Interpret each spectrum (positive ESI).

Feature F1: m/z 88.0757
60.0809 19 C3H10N+ (CO lost)
70.0651 230 C4H8N+ (H2O lost)
88.0757 999 precursor
C4H10NO+; most likely C4H9NO as [M+H]+. No structure assigned. Observed at 777 s.
Possible structures for C4H9NO [M+H]+ (probability): Isobutyramide, CC(C)C(N)=O (8%); 2-(1-Aziridinyl)ethanol, OCCN1CC1 (5%); pyrrolidin-3-ol, OC1CCNC1 (3%); none of these (84%)

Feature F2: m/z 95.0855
53.0388 37 C4H5+ (C3H6 lost)
55.0180 14
55.0544 128 C4H7+ (C3H4 lost)
65.0386 36 C5H5+ (C2H6 lost)
67.0543 630 C5H7+ (C2H4 lost)
77.0387 18
93.0698 94
95.0855 999 precursor
The ion is C7H11+. Observed at 774 s.
Possible structures for C7H12O [M+H-H2O]+ (probability): 2E,4Z-Heptadien-1-ol, CCC=CC=CCO (11%); none of these (89%)

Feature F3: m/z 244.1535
89.0598 568 C4H9O2+ (C8H13NO2 lost)
91.0027 62 C2H3O4+ (C10H19N lost)
102.0191 71
121.0647 999 C8H9O+ (C4H13NO3 lost)
133.0863 127 C6H13O3+ (C6H9NO lost)
139.0754 95 C8H11O2+ (C4H11NO2 lost)
165.0911 682 C10H13O2+ (C2H9NO2 lost)
185.1729 68
195.9663 110
206.8351 304
209.1173 164 C12H17O3+ (H2O + NH3 lost)
226.0860 91
226.1226 237
227.1277 272 C12H19O4+ (NH3 lost)
244.1544 98 precursor
The ion is C12H22NO4+. Observed at 769 s.

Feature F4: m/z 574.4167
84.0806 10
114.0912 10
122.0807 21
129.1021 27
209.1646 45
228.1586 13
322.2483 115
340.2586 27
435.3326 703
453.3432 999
Not annotated. Observed at 781 s.

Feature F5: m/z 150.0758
56.0496 170 C3H6N+ (C2H6O4 lost)
57.0337 84 C3H5O+ (C2H7NO3 lost)
58.0290 28
68.0496 26
84.0444 20
84.9598 32
85.9632 29
86.0600 377 C4H8NO+ (CH2O2 + H2O lost)
87.0441 23
91.0543 31
94.0732 20
104.0706 587 C4H10NO2+ (CH2O2 lost)
108.0807 50
108.0890 19
122.0601 27
122.0811 382 C4H12NO3+ (CO lost)
132.0654 999 C5H10NO3+ (H2O lost)
150.0762 288 precursor
C5H12NO4+; most likely C5H11NO4 as [M+H]+. No structure assigned. Likely class: Carboxylic acids and derivatives. Observed at 767 s.
Possible structures for C5H11NO4 [M+H]+ (probability): N-[1,3-dihydroxy-2-(hydroxymethyl)propan-2-yl]formamide, O=CNC(CO)(CO)CO (48%); N-(2,3,4-trihydroxybutyl)formamide, O=CNCC(O)C(O)CO (10%); none of these (42%)

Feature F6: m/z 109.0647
53.0388 28
54.0620 13
55.0543 46 C4H7+ (C3H2O lost)
65.0386 27
67.0543 729 C5H7+ (C2H2O lost)
69.0699 25
75.0986 13
79.0541 106 C6H7+ (CH2O lost)
81.0333 23
81.0699 348 C6H9+ (CO lost)
91.0543 52 C7H7+ (H2O lost)
94.0413 111 C6H6O+•
95.0491 21
99.0186 12
107.0491 33
107.0856 32
109.0648 999 precursor
C7H9O+; most likely C7H8O as [M+H]+. No structure assigned. Observed at 775 s.

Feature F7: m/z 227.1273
89.0597 288 C4H9O2+ (C8H10O2 lost)
90.9767 73
93.0699 206 C7H9+ (C5H10O4 lost)
95.0490 48 C6H7O+ (C6H12O3 lost)
96.0807 66
109.0647 56 C7H9O+ (C5H10O3 lost)
114.0913 88
121.0647 999 C8H9O+ (C4H10O3 lost)
139.0754 39
149.0962 45 C10H13O+ (C2H6O3 lost)
151.0749 49 C9H11O2+ (C3H8O2 lost)
165.0911 135 C10H13O2+ (C2H6O2 lost)
167.0700 59 C9H11O3+ (C3H8O lost)
167.1063 61 C10H15O2+ (C2H4O2 lost)
195.1182 51
209.1165 54 C12H17O3+ (H2O lost)
209.1644 199
227.1265 252 precursor
C12H19O4+; most likely C12H18O4 as [M+H]+. No structure assigned. Observed at 773 s.
Possible structures for C12H18O4 [M+H]+ (probability): 2-[2-(2-phenoxyethoxy)ethoxy]ethanol, OCCOCCOCCOc1ccccc1 (50%); 2-[1-(2-phenoxyethoxy)ethoxy]ethanol, CC(OCCO)OCCOc1ccccc1 (3%); none of these (47%)

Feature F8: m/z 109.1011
53.0386 17
55.0544 44 C4H7+ (C4H6 lost)
65.0386 18
66.0463 13
67.0543 738 C5H7+ (C3H6 lost)
69.0699 34 C5H9+ (C3H4 lost)
79.0542 91 C6H7+ (C2H6 lost)
81.0334 18
81.0698 354 C6H9+ (C2H4 lost)
91.0543 54
93.0254 12
94.0413 95
107.0492 24
107.0854 23
109.1011 999 precursor
The ion is C8H13+. Observed at 774 s.

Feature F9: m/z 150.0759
56.0496 109 C3H6N+ (C2H6O4 lost)
57.0336 75 C3H5O+ (C2H7NO3 lost)
58.0289 27
68.0495 20
69.0335 15
72.0443 21
84.0444 24
84.9596 27
86.0600 226 C4H8NO+ (CH2O2 + H2O lost)
91.0542 24
104.0705 471 C4H10NO2+ (CH2O2 lost)
105.0335 119
105.0695 15
114.0551 17
122.0598 17
122.0811 319 C4H12NO3+ (CO lost)
132.0654 999 C5H10NO3+ (H2O lost)
150.0763 223 precursor
C5H12NO4+; most likely C5H11NO4 as [M+H]+. No structure assigned. Observed at 778 s.
Possible structures for C5H11NO4 [M+H]+ (probability): N-[1,3-dihydroxy-2-(hydroxymethyl)propan-2-yl]formamide, O=CNC(CO)(CO)CO (48%); N-(2,3,4-trihydroxybutyl)formamide, O=CNCC(O)C(O)CO (10%); none of these (42%)

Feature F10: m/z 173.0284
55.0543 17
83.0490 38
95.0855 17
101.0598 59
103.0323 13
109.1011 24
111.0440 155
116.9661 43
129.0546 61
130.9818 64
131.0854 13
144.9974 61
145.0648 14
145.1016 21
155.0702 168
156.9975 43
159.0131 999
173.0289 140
Unassigned. Observed at 773 s.

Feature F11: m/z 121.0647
53.0388 46 C4H5+ (C4H4O lost)
55.0180 11
58.9428 9
75.9454 9
77.0385 12
79.0542 36 C6H7+ (C2H2O lost)
91.0542 162 C7H7+ (CH2O lost)
91.9401 13
93.0699 373 C7H9+ (CO lost)
95.0491 184 C6H7O+ (C2H2 lost)
103.0542 155 C8H7+ (H2O lost)
104.9480 60
105.0447 59
105.0699 58
106.9636 30
118.9640 9
119.0855 9
121.0647 999 precursor
The ion is C8H9O+. Observed at 776 s.

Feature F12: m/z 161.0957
59.0492 20 C3H7O+ (C8H6 lost)
91.0542 22 C7H7+ (C4H6O lost)
96.9378 11
101.0596 29
105.0545 8
105.0699 55 C8H9+ (C3H4O lost)
115.0542 14
117.0698 17 C9H9+ (C2H4O lost)
119.0856 60 C9H11+ (C2H2O lost)
129.0544 27
131.0854 9
132.9586 21
133.0647 386 C9H9O+ (C2H4 lost)
133.1012 67 C10H13+ (CO lost)
135.0831 8
143.0854 27 C11H11+ (H2O lost)
146.9744 34
161.0960 999 precursor
The ion is C11H13O+. Observed at 775 s.

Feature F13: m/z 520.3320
57.0336 43
59.0490 19
87.0440 105 C4H7O2+
89.0597 999 C4H9O2+
99.0438 27
101.0596 103
107.0702 33
119.0700 27
122.0811 38
133.0858 596 C6H13O3+
145.0858 26
151.0965 28
175.0962 38 C8H15O4+
177.1123 112 C8H17O4+
240.0275 33
367.3773 22
462.5148 20
494.3533 21
Formula C22H46O12, ion [M+NH4]+. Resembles undecaethylene glycol (OCCOCCOCCOCCOCCOCCOCCOCCOCCOCCOCCO) but not peak for peak; possibly an isomer. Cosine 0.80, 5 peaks. Observed at 767 s.

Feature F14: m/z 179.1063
73.0284 51 C3H5O2+ (C8H10 lost)
105.0698 56 C8H9+ (C3H6O2 lost)
107.0855 90 C8H11+ (C3H4O2 lost)
119.0855 164 C9H11+ (C2H4O2 lost)
121.0646 83 C8H9O+ (C3H6O lost)
123.0804 47 C8H11O+ (C3H4O lost)
123.0915 64
133.0646 53 C9H9O+ (C2H6O lost)
133.1011 384 C10H13+ (CH2O2 lost)
135.0804 40 C9H11O+ (C2H4O lost)
137.0598 50 C8H9O2+ (C3H6 lost)
137.0960 178 C9H13O+ (C2H2O lost)
147.0440 61
151.0725 82
151.1117 88 C10H15O+ (CO lost)
161.0593 81
161.0959 312 C11H13O+ (H2O lost)
179.1066 999 precursor
The ion is C11H15O2+. Observed at 775 s.

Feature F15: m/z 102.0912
56.0496 31 C3H6N+ (C2H6O lost)
57.0700 13 C4H9+ (CH3NO lost)
58.0653 160 C3H8N+ (C2H4O lost)
60.0445 16 C2H6NO+ (C3H6 lost)
72.0808 32 C4H10N+ (CH2O lost)
74.0601 76 C3H8NO+ (C2H4 lost)
74.0964 228 C4H12N+ (CO lost)
84.0808 12 C5H10N+ (H2O lost)
85.0284 32
102.0914 999 precursor
The ion is C5H12NO+. Observed at 782 s.

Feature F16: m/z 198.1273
70.0651 31
91.0542 999 C7H7+ (C7H9N lost)
100.0756 213
106.0650 37
114.0913 96
134.1044 36
136.1201 73
152.0376 88
154.0332 57
162.0992 39
170.0483 125
180.0325 297
180.1098 203
181.1007 62 C14H13+ (NH3 lost)
198.1276 237 precursor
The ion is C14H16N+. Likely class: Benzene and substituted derivatives. Observed at 769 s.

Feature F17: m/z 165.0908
90.9476 64
91.0542 139 C7H7+ (C3H6O2 lost)
93.0699 222 C7H9+ (C3H4O2 lost)
95.0492 46 C6H7O+ (C4H6O lost)
104.9633 288
105.0699 331 C8H9+ (C2H4O2 lost)
109.1012 48 C8H13+ (C2O2 lost)
119.0189 91
119.0855 497 C9H11+ (CH2O2 lost)
121.0647 281 C8H9O+ (C2H4O lost)
122.9738 177
123.0803 136 C8H11O+ (C2H2O lost)
132.9582 59
137.0960 122 C9H13O+ (CO lost)
147.0439 104
147.0803 242 C10H11O+ (H2O lost)
150.9687 120
165.0909 999 precursor
The ion is C10H13O2+. Observed at 776 s.

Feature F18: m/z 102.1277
56.0496 10
57.0700 8 C4H9+ (C2H7N lost)
58.0653 89 C3H8N+ (C3H8 lost)
60.0445 8
60.0808 5 C3H10N+ (C3H6 lost)
72.0807 20 C4H10N+ (C2H6 lost)
74.0600 32
74.0964 126 C4H12N+ (C2H4 lost)
85.0283 8
102.1276 999 precursor
The ion is C6H16N+. Possibly formed in the source. Observed at 778 s.

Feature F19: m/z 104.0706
56.0496 999 C3H6N+ (CH4O2 lost)
57.0336 60 C3H5O+ (CH5NO lost)
58.0653 148 C3H8N+ (CH2O2 lost)
60.0810 12
68.0496 18
72.0443 49 C3H6NO+ (CH4O lost)
74.0600 77 C3H8NO+ (CH2O lost)
76.0756 19
86.0600 54 C4H8NO+ (H2O lost)
87.0680 31
104.0706 246 precursor
The ion is C4H10NO2+. Observed at 772 s.

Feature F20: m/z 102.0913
56.0497 25 C3H6N+ (C2H6O lost)
57.0701 16 C4H9+ (CH3NO lost)
58.0653 167 C3H8N+ (C2H4O lost)
60.0445 13 C2H6NO+ (C3H6 lost)
60.0809 11 C3H10N+ (C2H2O lost)
72.0808 38 C4H10N+ (CH2O lost)
74.0600 82 C3H8NO+ (C2H4 lost)
74.0964 236 C4H12N+ (CO lost)
85.0284 23
102.0914 999 precursor
The ion is C5H12NO+. Observed at 770 s.

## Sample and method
Acquired on: Q Exactive HF
Setting: river, Luxembourg monitoring
Material: river surface water
Extract: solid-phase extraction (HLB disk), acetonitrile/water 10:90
Method: LC-HRMS Q Exactive HF, positive mode
Dataset: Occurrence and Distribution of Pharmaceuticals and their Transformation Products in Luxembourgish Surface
